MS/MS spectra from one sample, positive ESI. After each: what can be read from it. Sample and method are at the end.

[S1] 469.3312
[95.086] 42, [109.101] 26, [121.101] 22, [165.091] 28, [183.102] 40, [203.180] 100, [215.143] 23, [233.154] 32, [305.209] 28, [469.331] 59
The ion is C30H45O4+. Observed at 7.0 min.
Assigned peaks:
- 95.086: C7H11+
- 109.101: C8H13+
- 165.091: C10H13O2+
- 183.102: C10H15O3+
- 203.180: C15H23+
- 215.143: C15H19O+
- 233.154: C15H21O2+
- 469.331: precursor

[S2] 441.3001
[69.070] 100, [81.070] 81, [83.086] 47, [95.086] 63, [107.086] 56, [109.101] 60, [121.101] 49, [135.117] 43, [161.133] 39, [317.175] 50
The ion is C28H41O4+. Observed at 7.0 min.
Assigned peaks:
- 69.070: C5H9+
- 81.070: C6H9+
- 83.086: C6H11+
- 95.086: C7H11+
- 107.086: C8H11+
- 109.101: C8H13+
- 161.133: C12H17+
- 317.175: C19H25O4+

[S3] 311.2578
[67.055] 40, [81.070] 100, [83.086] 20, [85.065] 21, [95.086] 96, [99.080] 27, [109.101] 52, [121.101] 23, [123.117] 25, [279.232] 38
The ion is C19H35O3+. Observed at 7.0 min.
Assigned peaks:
- 67.055: C5H7+
- 81.070: C6H9+
- 83.086: C6H11+
- 85.065: C5H9O+
- 95.086: C7H11+
- 99.080: C6H11O+
- 109.101: C8H13+
- 123.117: C9H15+
- 279.232: C18H31O2+

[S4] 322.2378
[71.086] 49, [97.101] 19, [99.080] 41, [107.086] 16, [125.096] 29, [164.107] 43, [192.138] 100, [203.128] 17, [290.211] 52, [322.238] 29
The ion is C19H32NO3+. Observed at 7.0 min.
Assigned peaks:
- 71.086: C5H11+
- 97.101: C7H13+
- 99.080: C6H11O+
- 107.086: C8H11+
- 125.096: C8H13O+
- 164.107: C10H14NO+
- 192.138: C12H18NO+
- 290.211: C18H28NO2+
- 322.238: precursor

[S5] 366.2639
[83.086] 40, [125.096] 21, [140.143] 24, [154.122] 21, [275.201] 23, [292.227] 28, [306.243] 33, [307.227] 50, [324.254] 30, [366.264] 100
The ion is C21H36NO4+. Observed at 7.0 min.
Assigned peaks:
- 83.086: C6H11+
- 125.096: C8H13O+
- 140.143: C9H18N+
- 154.122: C9H16NO+
- 275.201: C18H27O2+
- 292.227: C18H30NO2+
- 306.243: C19H32NO2+
- 307.227: C19H31O3+
- 324.254: C19H34NO3+
- 366.264: precursor

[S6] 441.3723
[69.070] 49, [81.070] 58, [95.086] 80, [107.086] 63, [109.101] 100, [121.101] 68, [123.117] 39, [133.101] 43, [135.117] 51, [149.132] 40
The ion is C30H49O2+. Observed at 7.1 min.
Assigned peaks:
- 69.070: C5H9+
- 81.070: C6H9+
- 95.086: C7H11+
- 107.086: C8H11+
- 109.101: C8H13+
- 123.117: C9H15+
- 149.132: C11H17+
Ranked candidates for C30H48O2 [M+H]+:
- 0.08 allobetulone, CC1(C)CCC23CCC4(C)C(CCC5C6(C)CCC(=O)C(C)(C)C6CCC54C)C2C1OC3
- 0.04 Betulinaldehyde, C=C(C)C1CCC2(C=O)CCC3(C)C(CCC4C5(C)CCC(O)C(C)(C)C5CCC43C)C12
- 0.04 CC1(C)CCC23CCC4(C)C(CCC5C6(C)C(=O)CCC(C)(C)C6CCC54C)C2C1OC3
- 0.03 C=C(C=O)C1CCC2(C)CCC3(C)C(CCC4C5(C)CCC(O)C(C)(C)C5CCC43C)C12
- 0.81 not listed

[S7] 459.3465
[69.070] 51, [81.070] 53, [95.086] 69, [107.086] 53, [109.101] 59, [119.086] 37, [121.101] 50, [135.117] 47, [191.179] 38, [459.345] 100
The ion is C29H47O4+. Observed at 7.1 min.
Assigned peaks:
- 69.070: C5H9+
- 81.070: C6H9+
- 95.086: C7H11+
- 107.086: C8H11+
- 109.101: C8H13+
- 119.086: C9H11+
- 191.179: C14H23+
- 459.345: precursor

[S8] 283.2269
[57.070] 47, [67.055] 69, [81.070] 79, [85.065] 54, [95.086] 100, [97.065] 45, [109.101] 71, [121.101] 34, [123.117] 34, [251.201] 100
The ion is C17H31O3+. Observed at 7.1 min.
Assigned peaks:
- 57.070: C4H9+
- 67.055: C5H7+
- 81.070: C6H9+
- 85.065: C5H9O+
- 95.086: C7H11+
- 97.065: C6H9O+
- 109.101: C8H13+
- 123.117: C9H15+
- 251.201: C16H27O2+

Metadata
Source given for the study: environmental samples
Mass spectrometer: Q Exactive
Method: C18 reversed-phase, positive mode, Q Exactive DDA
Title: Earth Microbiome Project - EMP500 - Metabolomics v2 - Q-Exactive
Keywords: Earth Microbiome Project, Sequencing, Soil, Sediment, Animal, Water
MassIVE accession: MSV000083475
